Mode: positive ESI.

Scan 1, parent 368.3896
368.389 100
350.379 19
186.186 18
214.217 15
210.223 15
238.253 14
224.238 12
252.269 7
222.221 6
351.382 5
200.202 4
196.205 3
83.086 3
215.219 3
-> Ion C24H50NO+, likely [M+H]+ of C24H49NO; structure open. Retention time: 668 s.
Peak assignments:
368.389 C24H50NO+ precursor
350.379 C24H48N+
252.269 C17H34N+
238.253 C16H32N+
224.238 C15H30N+
214.217 C13H28NO+
210.223 C14H28N+
200.202 C12H26NO+
186.186 C11H24NO+
83.086 C6H11+

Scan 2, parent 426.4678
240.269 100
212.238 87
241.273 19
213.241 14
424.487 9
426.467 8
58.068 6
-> Ion formula C28H60NO+; adduct and structure open. Retention time: 642 s.
Peak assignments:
426.467 C28H60NO+ precursor
240.269 C16H34N+
212.238 C14H30N+

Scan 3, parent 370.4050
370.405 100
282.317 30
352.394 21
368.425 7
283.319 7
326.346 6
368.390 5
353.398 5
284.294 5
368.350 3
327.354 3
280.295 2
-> Ion formula C24H52NO+; adduct and structure open. Retention time: 626 s.
Peak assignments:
370.405 C24H52NO+ precursor
352.394 C24H50N+
282.317 C19H40N+

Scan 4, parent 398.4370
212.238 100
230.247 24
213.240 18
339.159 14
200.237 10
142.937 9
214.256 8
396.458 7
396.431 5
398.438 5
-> Ion formula C26H56NO+; adduct and structure open. Retention time: 661 s.
Peak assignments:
230.247 C14H32NO+
212.238 C14H30N+
200.237 C13H30N+

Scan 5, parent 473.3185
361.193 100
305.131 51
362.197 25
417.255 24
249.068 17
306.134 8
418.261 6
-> Ion C29H46O3P+, likely [M+H]+ of C29H45O3P; structure open. Retention time: 585 s.
Peak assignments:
417.255 C25H38O3P+
361.193 C21H30O3P+
305.131 C17H22O3P+
249.068 C13H14O3P+
Structure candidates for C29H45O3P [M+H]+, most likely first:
CC(C)(C)c1ccc(OP(C)(=O)Oc2ccc(C(C)(C)C)cc2C(C)(C)C)c(C(C)(C)C)c1 (25%)
bis(2,4-ditert-butylphenyl) methyl phosphite, COP(Oc1ccc(C(C)(C)C)cc1C(C)(C)C)Oc1ccc(C(C)(C)C)cc1C(C)(C)C (14%)
Cc1cc(C(C)(C)C)c(OP(O)Oc2ccc(C(C)(C)C)cc2C(C)(C)C)c(C(C)(C)C)c1 (11%)
none of these (50%)

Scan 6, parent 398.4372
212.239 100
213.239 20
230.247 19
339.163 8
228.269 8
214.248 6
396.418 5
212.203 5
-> Ion formula C26H56NO+; adduct and structure open. Retention time: 663 s.
Peak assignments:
230.247 C14H32NO+
228.269 C15H34N+
212.239 C14H30N+

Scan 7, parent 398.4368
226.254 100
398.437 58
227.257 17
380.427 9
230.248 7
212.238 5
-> Ion formula C26H56NO+; adduct and structure open. Retention time: 546 s.
Peak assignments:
398.437 C26H56NO+ precursor
380.427 C26H54N+
230.248 C14H32NO+
226.254 C15H32N+
212.238 C14H30N+

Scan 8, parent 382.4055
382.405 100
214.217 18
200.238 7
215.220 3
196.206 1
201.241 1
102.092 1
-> Ion C25H52NO+, likely [M+H]+ of C25H51NO; structure open. Retention time: 660 s.
Peak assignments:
382.405 C25H52NO+ precursor
214.217 C13H28NO+
200.238 C13H30N+
196.206 C13H26N+
102.092 C5H12NO+
Structure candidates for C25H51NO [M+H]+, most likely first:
N-dodecyl-N-methyldodecanamide, CCCCCCCCCCCCN(C)C(=O)CCCCCCCCCCC (48%)
N-dodecyltridecanamide, CCCCCCCCCCCCNC(=O)CCCCCCCCCCCC (9%)
N-dodecyl-11-methyldodecanamide, CCCCCCCCCCCCNC(=O)CCCCCCCCCC(C)C (4%)
none of these (39%)

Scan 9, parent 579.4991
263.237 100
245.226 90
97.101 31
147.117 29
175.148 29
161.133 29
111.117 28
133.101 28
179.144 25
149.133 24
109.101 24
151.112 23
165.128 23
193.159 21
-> Tentative composition C36H67O5+. Retention time: 618 s.
Peak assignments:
263.237 C18H31O+
245.226 C18H29+
193.159 C13H21O+
179.144 C12H19O+
175.148 C13H19+
165.128 C11H17O+
161.133 C12H17+
151.112 C10H15O+
149.133 C11H17+
147.117 C11H15+
133.101 C10H13+
111.117 C8H15+
109.101 C8H13+
97.101 C7H13+

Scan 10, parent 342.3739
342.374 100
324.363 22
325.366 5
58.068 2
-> Ion formula C22H48NO+; adduct and structure open. Retention time: 527 s.
Peak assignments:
342.374 C22H48NO+ precursor
324.363 C22H46N+
Structure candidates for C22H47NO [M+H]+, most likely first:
19-(ethylamino)-2-methylnonadecan-2-ol, CCNCCCCCCCCCCCCCCCCCC(C)(C)O (13%)
1-(hexylamino)hexadecan-2-ol, CCCCCCCCCCCCCCC(O)CNCCCCCC (5%)
none of these (82%)

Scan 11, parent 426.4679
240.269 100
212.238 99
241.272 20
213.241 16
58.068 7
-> Ion formula C28H60NO+; adduct and structure open. Retention time: 679 s.
Peak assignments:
240.269 C16H34N+
212.238 C14H30N+

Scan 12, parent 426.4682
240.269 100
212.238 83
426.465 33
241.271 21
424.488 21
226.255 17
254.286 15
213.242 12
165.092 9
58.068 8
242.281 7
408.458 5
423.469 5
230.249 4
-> Ion formula C28H60NO+; adduct and structure open. Retention time: 639 s.
Peak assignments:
426.465 C28H60NO+ precursor
408.458 C28H58N+
240.269 C16H34N+
230.249 C14H32NO+
212.238 C14H30N+

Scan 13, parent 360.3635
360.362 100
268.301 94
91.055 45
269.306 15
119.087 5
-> Cetalkonium, CCCCCCCCCCCCCCCC[N+](C)(C)Cc1ccccc1 or a close isomer (C25H46N, [M]+). Retention time: 501 s.
Peak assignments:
360.362 C25H46N+ precursor
268.301 C18H38N+
91.055 C7H7+
Structure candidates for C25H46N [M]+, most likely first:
Cetalkonium, CCCCCCCCCCCCCCCC[N+](C)(C)Cc1ccccc1 (97%)
none of these (3%)

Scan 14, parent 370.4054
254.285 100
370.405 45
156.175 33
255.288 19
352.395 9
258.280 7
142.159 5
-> Ion C24H52NO+, likely [M+H]+ of C24H51NO; structure open. Retention time: 495 s.
Peak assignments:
370.405 C24H52NO+ precursor
352.395 C24H50N+
258.280 C16H36NO+
254.285 C17H36N+
156.175 C10H22N+
142.159 C9H20N+
Structure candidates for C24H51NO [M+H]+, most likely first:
N,N-dioctyloctan-1-amine oxide, CCCCCCCC[N+]([O-])(CCCCCCCC)CCCCCCCC (in silico) (16%)
none of these (84%)

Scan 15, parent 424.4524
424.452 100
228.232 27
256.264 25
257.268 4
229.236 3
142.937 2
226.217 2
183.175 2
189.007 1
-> Ion formula C28H58NO+; adduct and structure open. Retention time: 569 s.
Peak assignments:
424.452 C28H58NO+ precursor
256.264 C16H34NO+
228.232 C14H30NO+
226.217 C14H28NO+
183.175 C12H23O+

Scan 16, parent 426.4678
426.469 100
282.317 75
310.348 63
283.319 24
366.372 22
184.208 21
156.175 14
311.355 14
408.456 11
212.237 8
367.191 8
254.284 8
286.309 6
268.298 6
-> Ion formula C28H60NO+; adduct and structure open. Retention time: 555 s.
Peak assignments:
426.469 C28H60NO+ precursor
408.456 C28H58N+
310.348 C21H44N+
282.317 C19H40N+
212.237 C14H30N+
156.175 C10H22N+
Structure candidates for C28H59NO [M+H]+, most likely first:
CCCCCCCCCC[N+]([O-])(CCCCCCCC)CCCCCCCCCC (in silico) (21%)
none of these (79%)

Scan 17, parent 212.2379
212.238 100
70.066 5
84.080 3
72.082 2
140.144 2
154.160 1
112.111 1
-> Ion formula C14H30N+; adduct and structure open. Retention time: 566 s.
Peak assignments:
212.238 C14H30N+ precursor
154.160 C10H20N+
140.144 C9H18N+
112.111 C7H14N+
84.080 C5H10N+
70.066 C4H8N+

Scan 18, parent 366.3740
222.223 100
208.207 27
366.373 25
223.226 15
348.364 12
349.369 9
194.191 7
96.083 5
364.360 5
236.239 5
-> Ion formula C24H48NO+; adduct and structure open. Retention time: 666 s.
Peak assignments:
366.373 C24H48NO+ precursor
348.364 C24H46N+
222.223 C15H28N+
208.207 C14H26N+
194.191 C13H24N+

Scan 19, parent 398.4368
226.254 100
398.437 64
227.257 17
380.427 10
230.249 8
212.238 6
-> Ion formula C26H56NO+; adduct and structure open. Likely class: Organonitrogen compounds. Retention time: 548 s.
Peak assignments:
398.437 C26H56NO+ precursor
380.427 C26H54N+
230.249 C14H32NO+
226.254 C15H32N+
212.238 C14H30N+

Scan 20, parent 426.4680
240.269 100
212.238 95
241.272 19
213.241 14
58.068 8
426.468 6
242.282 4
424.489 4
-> Ion formula C28H60NO+; adduct and structure open. Retention time: 643 s.
Peak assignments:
426.468 C28H60NO+ precursor
240.269 C16H34N+
212.238 C14H30N+

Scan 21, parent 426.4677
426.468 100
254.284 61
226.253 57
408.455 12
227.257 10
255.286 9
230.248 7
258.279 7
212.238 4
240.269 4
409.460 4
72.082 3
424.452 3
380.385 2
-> Ion formula C28H60NO+; adduct and structure open. Likely class: Organonitrogen compounds. Retention time: 597 s.
Peak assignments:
426.468 C28H60NO+ precursor
408.455 C28H58N+
258.279 C16H36NO+
254.284 C17H36N+
240.269 C16H34N+
230.248 C14H32NO+
226.253 C15H32N+
212.238 C14H30N+
Structure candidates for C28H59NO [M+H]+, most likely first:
N-tetradecyltetradecan-1-amine oxide, CCCCCCCCCCCCCC[NH+]([O-])CCCCCCCCCCCCCC (8%)
CCCCCCCCCCCCCC[N+]([O-])(CC)CCCCCCCCCCCC (in silico) (6%)
none of these (86%)

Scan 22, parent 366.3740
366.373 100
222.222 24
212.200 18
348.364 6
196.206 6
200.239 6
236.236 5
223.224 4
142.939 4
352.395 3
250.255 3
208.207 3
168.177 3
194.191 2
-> Ion formula C24H48NO+; adduct and structure open. Retention time: 654 s.
Peak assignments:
348.364 C24H46N+
250.255 C17H32N+
222.222 C15H28N+
208.207 C14H26N+
196.206 C13H26N+
194.191 C13H24N+

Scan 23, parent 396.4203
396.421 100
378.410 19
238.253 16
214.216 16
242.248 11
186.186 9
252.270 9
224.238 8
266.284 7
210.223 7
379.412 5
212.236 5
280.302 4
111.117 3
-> Ion C26H54NO+, likely [M+H]+ of C26H53NO; structure open. Retention time: 704 s.
Peak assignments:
396.421 C26H54NO+ precursor
378.410 C26H52N+
266.284 C18H36N+
242.248 C15H32NO+
238.253 C16H32N+
224.238 C15H30N+
214.216 C13H28NO+
186.186 C11H24NO+
111.117 C8H15+

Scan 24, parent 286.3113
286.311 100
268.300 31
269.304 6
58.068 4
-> Ion formula C18H40NO+; adduct and structure open. Retention time: 464 s.
Peak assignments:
286.311 C18H40NO+ precursor
268.300 C18H38N+

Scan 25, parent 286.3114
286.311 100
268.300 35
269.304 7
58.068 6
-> Ion C18H40NO+, likely [M+H]+ of C18H39NO; structure open. Retention time: 465 s.
Peak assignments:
286.311 C18H40NO+ precursor
268.300 C18H38N+

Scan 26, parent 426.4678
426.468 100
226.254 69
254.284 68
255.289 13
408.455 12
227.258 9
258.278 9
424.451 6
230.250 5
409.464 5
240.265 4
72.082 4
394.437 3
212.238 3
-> Ion formula C28H60NO+; adduct and structure open. Retention time: 593 s.
Peak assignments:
426.468 C28H60NO+ precursor
254.284 C17H36N+
226.254 C15H32N+
212.238 C14H30N+
72.082 C4H10N+
Structure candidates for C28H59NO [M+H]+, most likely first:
N-tetradecyltetradecan-1-amine oxide, CCCCCCCCCCCCCC[NH+]([O-])CCCCCCCCCCCCCC (8%)
CCCCCCCCCCCCCC[N+]([O-])(CC)CCCCCCCCCCCC (in silico) (6%)
none of these (86%)

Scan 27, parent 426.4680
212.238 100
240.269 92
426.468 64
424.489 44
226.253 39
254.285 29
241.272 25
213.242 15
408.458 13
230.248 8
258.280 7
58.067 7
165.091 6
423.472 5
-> Ion formula C28H60NO+; adduct and structure open. Retention time: 637 s.
Peak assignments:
426.468 C28H60NO+ precursor
408.458 C28H58N+
258.280 C16H36NO+
254.285 C17H36N+
240.269 C16H34N+
230.248 C14H32NO+
226.253 C15H32N+
212.238 C14H30N+

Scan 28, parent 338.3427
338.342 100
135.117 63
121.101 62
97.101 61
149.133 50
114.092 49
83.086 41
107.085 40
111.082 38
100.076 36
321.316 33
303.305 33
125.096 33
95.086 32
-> Lipid FA 22:1 amide (C22H43NO, [M+H]+), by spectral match. The chain is known only by its carbons and double bonds. Retention time: 582 s.
Peak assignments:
338.342 C22H44NO+ precursor
321.316 C22H41O+
303.305 C22H39+
149.133 C11H17+
135.117 C10H15+
125.096 C8H13O+
121.101 C9H13+
114.092 C6H12NO+
107.085 C8H11+
100.076 C5H10NO+
97.101 C7H13+
95.086 C7H11+
83.086 C6H11+

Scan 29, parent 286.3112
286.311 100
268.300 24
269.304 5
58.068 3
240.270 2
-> Ion formula C18H40NO+; adduct and structure open. Retention time: 461 s.
Peak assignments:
286.311 C18H40NO+ precursor
268.300 C18H38N+
240.270 C16H34N+

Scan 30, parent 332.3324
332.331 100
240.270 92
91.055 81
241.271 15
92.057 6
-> Benzyl-dimethyl-tetradecylammonium, CCCCCCCCCCCCCC[N+](C)(C)Cc1ccccc1 or a close isomer (C23H42N, [M]+). Retention time: 478 s.
Peak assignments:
332.331 C23H42N+ precursor
240.270 C16H34N+
91.055 C7H7+
Structure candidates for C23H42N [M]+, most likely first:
Benzyl-dimethyl-tetradecylammonium, CCCCCCCCCCCCCC[N+](C)(C)Cc1ccccc1 (97%)
none of these (3%)

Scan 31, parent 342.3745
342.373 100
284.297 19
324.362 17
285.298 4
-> Ion formula C22H48NO+; adduct and structure open. Retention time: 561 s.
Peak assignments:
342.373 C22H48NO+ precursor
324.362 C22H46N+
284.297 C18H38NO+
Structure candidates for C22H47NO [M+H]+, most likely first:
22-aminodocosan-1-ol, NCCCCCCCCCCCCCCCCCCCCCCO (40%)
1-(hexylamino)hexadecan-2-ol, CCCCCCCCCCCCCCC(O)CNCCCCCC (4%)
none of these (56%)

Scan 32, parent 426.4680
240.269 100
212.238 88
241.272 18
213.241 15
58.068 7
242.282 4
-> Ion formula C28H60NO+; adduct and structure open. Retention time: 647 s.
Peak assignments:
240.269 C16H34N+
212.238 C14H30N+

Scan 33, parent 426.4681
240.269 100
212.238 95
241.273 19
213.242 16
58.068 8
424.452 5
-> Ion formula C28H60NO+; adduct and structure open. Retention time: 681 s.
Peak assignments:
240.269 C16H34N+
212.238 C14H30N+

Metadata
Source given for the study: food metagenome
Instrument: maXis
Run details: method: C18 reverse phase, positive ESI, maXis Impact HD; extract: ethanol-water (9:1)
Project: GFOP - Food - Plate1-26;28
Repository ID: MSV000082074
